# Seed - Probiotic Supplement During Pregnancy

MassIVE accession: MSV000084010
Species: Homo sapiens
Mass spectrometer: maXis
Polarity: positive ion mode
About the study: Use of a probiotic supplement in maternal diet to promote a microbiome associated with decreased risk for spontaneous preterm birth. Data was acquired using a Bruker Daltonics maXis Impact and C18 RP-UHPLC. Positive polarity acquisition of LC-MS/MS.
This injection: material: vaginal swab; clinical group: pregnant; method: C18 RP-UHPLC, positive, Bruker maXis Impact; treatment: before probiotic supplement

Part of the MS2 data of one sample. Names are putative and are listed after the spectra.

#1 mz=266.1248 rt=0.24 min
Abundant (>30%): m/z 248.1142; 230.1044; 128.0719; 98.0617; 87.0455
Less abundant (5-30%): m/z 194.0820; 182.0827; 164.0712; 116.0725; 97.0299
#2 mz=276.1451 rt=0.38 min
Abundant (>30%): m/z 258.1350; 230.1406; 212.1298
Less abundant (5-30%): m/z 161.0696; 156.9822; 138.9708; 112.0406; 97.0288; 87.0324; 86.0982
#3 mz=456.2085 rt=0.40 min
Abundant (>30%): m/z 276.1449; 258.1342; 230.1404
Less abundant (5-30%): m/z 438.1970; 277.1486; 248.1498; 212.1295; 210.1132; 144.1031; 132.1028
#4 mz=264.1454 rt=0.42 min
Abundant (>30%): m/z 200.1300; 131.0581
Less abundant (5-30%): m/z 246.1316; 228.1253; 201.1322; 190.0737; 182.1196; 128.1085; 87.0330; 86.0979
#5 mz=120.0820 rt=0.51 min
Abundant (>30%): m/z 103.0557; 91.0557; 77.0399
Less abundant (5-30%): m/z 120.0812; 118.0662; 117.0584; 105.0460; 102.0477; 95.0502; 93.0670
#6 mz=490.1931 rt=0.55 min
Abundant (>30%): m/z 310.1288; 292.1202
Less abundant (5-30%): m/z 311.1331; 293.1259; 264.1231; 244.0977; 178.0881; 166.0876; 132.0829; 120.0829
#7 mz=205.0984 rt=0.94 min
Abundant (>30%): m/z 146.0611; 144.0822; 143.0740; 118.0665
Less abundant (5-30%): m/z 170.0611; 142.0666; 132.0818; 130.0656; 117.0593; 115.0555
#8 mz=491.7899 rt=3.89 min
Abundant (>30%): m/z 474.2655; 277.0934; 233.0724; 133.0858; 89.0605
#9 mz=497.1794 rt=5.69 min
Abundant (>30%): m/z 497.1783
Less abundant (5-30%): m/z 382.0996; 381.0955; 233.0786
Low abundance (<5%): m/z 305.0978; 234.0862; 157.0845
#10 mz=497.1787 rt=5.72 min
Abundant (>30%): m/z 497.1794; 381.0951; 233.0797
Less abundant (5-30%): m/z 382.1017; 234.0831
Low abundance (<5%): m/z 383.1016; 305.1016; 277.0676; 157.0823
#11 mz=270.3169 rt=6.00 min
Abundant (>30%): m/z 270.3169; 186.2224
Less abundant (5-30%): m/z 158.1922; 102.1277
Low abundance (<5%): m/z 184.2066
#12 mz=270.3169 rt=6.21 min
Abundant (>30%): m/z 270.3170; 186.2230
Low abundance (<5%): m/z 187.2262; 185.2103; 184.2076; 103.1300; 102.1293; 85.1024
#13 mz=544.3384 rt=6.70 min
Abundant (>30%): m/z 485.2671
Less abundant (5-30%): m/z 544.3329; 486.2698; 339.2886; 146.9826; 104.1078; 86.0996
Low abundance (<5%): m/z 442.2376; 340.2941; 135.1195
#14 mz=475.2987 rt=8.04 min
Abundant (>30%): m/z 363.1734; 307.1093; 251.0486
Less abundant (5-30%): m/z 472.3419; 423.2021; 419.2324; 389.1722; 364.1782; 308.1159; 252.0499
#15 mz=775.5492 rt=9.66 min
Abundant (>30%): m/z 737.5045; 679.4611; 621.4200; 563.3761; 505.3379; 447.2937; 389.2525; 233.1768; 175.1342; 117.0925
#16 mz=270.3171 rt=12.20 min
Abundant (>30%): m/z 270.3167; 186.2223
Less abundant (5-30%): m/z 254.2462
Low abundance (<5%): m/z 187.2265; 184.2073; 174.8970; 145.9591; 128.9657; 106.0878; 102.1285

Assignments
1 (266.1248): Composition C10H20NO7+; not identified further. Likely class: Carboxylic acids and derivatives.
Assigned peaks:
  248.1142 C10H18NO6+ loss of H2O
  230.1044 C10H16NO5+ loss of 2 H2O
  194.0820 C10H12NO3+ loss of H8O4
  182.0827 C9H12NO3+ loss of CH8O4
  164.0712 C9H10NO2+ loss of CH10O5
  128.0719 C6H10NO2+ loss of C4H10O5
  116.0725 C5H10NO2+ loss of C5H10O5
  98.0617 C5H8NO+ loss of C5H12O6
  97.0299 C5H5O2+ loss of C5H15NO5
  87.0455 C4H7O2+ loss of C6H13NO5
2 (276.1451): Composition C12H22NO6+; not identified further. Likely class: Carboxylic acids and derivatives.
Candidates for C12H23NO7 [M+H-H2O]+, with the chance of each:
  CC(C)CC(NCC(=O)C(O)C(O)C(O)CO)C(=O)O, p=0.18
  CC(C)CC(NC(C=O)C(O)C(O)C(O)CO)C(=O)O, p=0.16
  none of these, p=0.66
Assigned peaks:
  258.1350 C12H20NO5+ loss of H2O
  230.1406 C11H20NO4+ loss of CH2O2
  212.1298 C11H18NO3+ loss of CH2O2 + H2O
  112.0406 C5H6NO2+ loss of C7H16O4
  97.0288 C5H5O2+ loss of C7H17NO4
  86.0982 C5H12N+ loss of C7H10O6
3 (456.2085): Likely formula C18H33NO12 ([M+H]+, ion C18H34NO12+). Confidence 0.98.
Candidates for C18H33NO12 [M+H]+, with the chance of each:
  CC(C)CC(NCC1(O)OCC(O)C(OC2OC(CO)C(O)C(O)C2O)C1O)C(=O)O, p=0.23
  CC(C)CC(NCC1(O)OC(CO)C(OC2OC(CO)C(O)C(O)C2O)C1O)C(=O)O, p=0.13
  none of these, p=0.64
Assigned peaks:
  438.1970 C18H32NO11+ loss of H2O
  276.1449 C12H22NO6+ loss of C6H12O6
  258.1342 C12H20NO5+ loss of C6H14O7
  248.1498 C11H22NO5+
  230.1404 C11H20NO4+
  212.1295 C11H18NO3+
  210.1132 C11H16NO3+
  144.1031 C7H14NO2+
  132.1028 C6H14NO2+
4 (264.1454): Likely formula C11H21NO6 ([M+H]+, ion C11H22NO6+). Likely class: Carboxylic acids and derivatives. Confidence 0.98.
Candidates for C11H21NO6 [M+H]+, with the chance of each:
  CC(C)CC(NCC(=O)C(O)C(O)CO)C(=O)O, p=0.19
  CC(C)CC(NCC1(O)OCC(O)C1O)C(=O)O (in silico), p=0.16
  none of these, p=0.65
Assigned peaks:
  246.1316 C11H20NO5+ loss of H2O
  228.1253 C11H18NO4+ loss of 2 H2O
  200.1300 C10H18NO3+ loss of CH2O2 + H2O
  182.1196 C10H16NO2+ loss of CH6O4
  128.1085 C7H14NO+ loss of C4H8O5
  86.0979 C5H12N+ loss of C6H10O6
5 (120.0820): Composition C8H10N+; not identified further. Confidence 1.00. Co-elutes with 6, which gives this ion as a fragment: possibly formed in the source.
Assigned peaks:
  120.0812 C8H10N+ (precursor)
  103.0557 C8H7+ loss of NH3
  91.0557 C7H7+ loss of CH3N
  77.0399 C6H5+ loss of C2H5N
6 (490.1931): Likely formula C21H31NO12 ([M+H]+, ion C21H32NO12+). Likely class: Carboxylic acids and derivatives. Confidence 0.99.
Candidates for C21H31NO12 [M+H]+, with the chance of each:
  O=C(O)C(Cc1ccccc1)NCC1(O)OCC(O)C(OC2OC(CO)C(O)C(O)C2O)C1O, p=0.24
  O=C(O)C(Cc1ccccc1)NCC1(O)OC(CO)C(OC2OC(CO)C(O)C(O)C2O)C1O (in silico), p=0.06
  none of these, p=0.70
Assigned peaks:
  310.1288 C15H20NO6+ loss of C6H12O6
  292.1202 C15H18NO5+ loss of C6H14O7
  264.1231 C14H18NO4+
  244.0977 C14H14NO3+
  178.0881 C10H12NO2+
  166.0876 C9H12NO2+
  132.0829 C9H10N+
7 (205.0984): [M+H]+, C11H12N2O2, NC(Cc1c[nH]c2ccccc12)C(=O)O, Tryptophan [level 2]. Class: Organoheterocyclic compounds / Indoles and derivatives.
Assigned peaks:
  170.0611 C11H8NO+ loss of H2O + NH3
  146.0611 C9H8NO+ loss of C2H5NO
  144.0822 C10H10N+ loss of CH3NO2
  142.0666 C10H8N+ loss of CH5NO2
  132.0818 C9H10N+ loss of C2H3NO2
  130.0656 C9H8N+ indolylmethyl (quinolinium)
  118.0665 C8H8N+ loss of C3H5NO2
  115.0555 C9H7+ loss of C2H6N2O2
8 (491.7899): No confident match or formula.
9 (497.1794): Likely formula C25H30O9 ([M+Na]+, ion C25H30NaO9+). Likely class: Benzene and substituted derivatives.
Assigned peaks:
  497.1783 C25H30NaO9+ (precursor)
  381.0955 C19H18NaO7+ loss of C6H12O2
  305.0978 C14H18NaO6+ loss of C11H12O3
10 (497.1787): Likely formula C25H30O9 ([M+Na]+, ion C25H30NaO9+). Likely class: Benzene and substituted derivatives. Confidence 0.92.
Assigned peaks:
  497.1794 C25H30NaO9+ (precursor)
  381.0951 C19H18NaO7+ loss of C6H12O2
  277.0676 C12H14NaO6+
11 (270.3169): Composition C18H40N+; not identified further. Likely class: Organonitrogen compounds. Confidence 1.00.
Assigned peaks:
  270.3169 C18H40N+ (precursor)
  186.2224 C12H28N+ loss of C6H12
  184.2066 C12H26N+ loss of C6H14
  158.1922 C10H24N+ loss of C8H16
  102.1277 C6H16N+ loss of C12H24
12 (270.3169): Composition C18H40N+; not identified further. Likely class: Organonitrogen compounds. Confidence 1.00.
Assigned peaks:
  270.3170 C18H40N+ (precursor)
  186.2230 C12H28N+ loss of C6H12
  184.2076 C12H26N+ loss of C6H14
  102.1293 C6H16N+ loss of C12H24
13 (544.3384): Likely formula C26H52NO7P ([M+Na]+, ion C26H52NNaO7P+). Likely class: Glycerophospholipids. Confidence 0.97.
Assigned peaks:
  544.3329 C26H52NNaO7P+ (precursor)
  485.2671 C23H43NaO7P+ loss of C3H9N
  442.2376 C20H38NNaO6P+ loss of C6H14O
  104.1078 C5H14NO+
14 (475.2987): Likely formula C28H43O4P ([M+H]+, ion C28H44O4P+). Likely class: Organic phosphoric acids and derivatives. Confidence 0.90.
Candidates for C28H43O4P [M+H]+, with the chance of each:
  bis(2,4-ditert-butylphenyl) hydrogen phosphate, CC(C)(C)c1ccc(OP(=O)(O)Oc2ccc(C(C)(C)C)cc2C(C)(C)C)c(C(C)(C)C)c1, p=0.30
  bis(2,6-ditert-butylphenyl) hydrogen phosphate, CC(C)(C)c1cccc(C(C)(C)C)c1OP(=O)(O)Oc1c(C(C)(C)C)cccc1C(C)(C)C, p=0.07
  CC(C)(C)CC(C)(C)c1ccc(OP(=O)(O)Oc2ccc(C(C)(C)CC(C)(C)C)cc2)cc1, p=0.04
  bis(3,5-ditert-butylphenyl) hydrogen phosphate, CC(C)(C)c1cc(OP(=O)(O)Oc2cc(C(C)(C)C)cc(C(C)(C)C)c2)cc(C(C)(C)C)c1, p=0.03
  none of these, p=0.56
Assigned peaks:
  419.2324 C24H36O4P+ loss of C4H8
  363.1734 C20H28O4P+ loss of C8H16
  307.1093 C16H20O4P+ loss of C12H24
15 (775.5492): Not annotated.
16 (270.3171): Composition C18H40N+; not identified further. Likely class: Organonitrogen compounds. Confidence 1.00.
Assigned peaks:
  270.3167 C18H40N+ (precursor)
  186.2223 C12H28N+ loss of C6H12
  184.2073 C12H26N+ loss of C6H14
  102.1285 C6H16N+ loss of C12H24
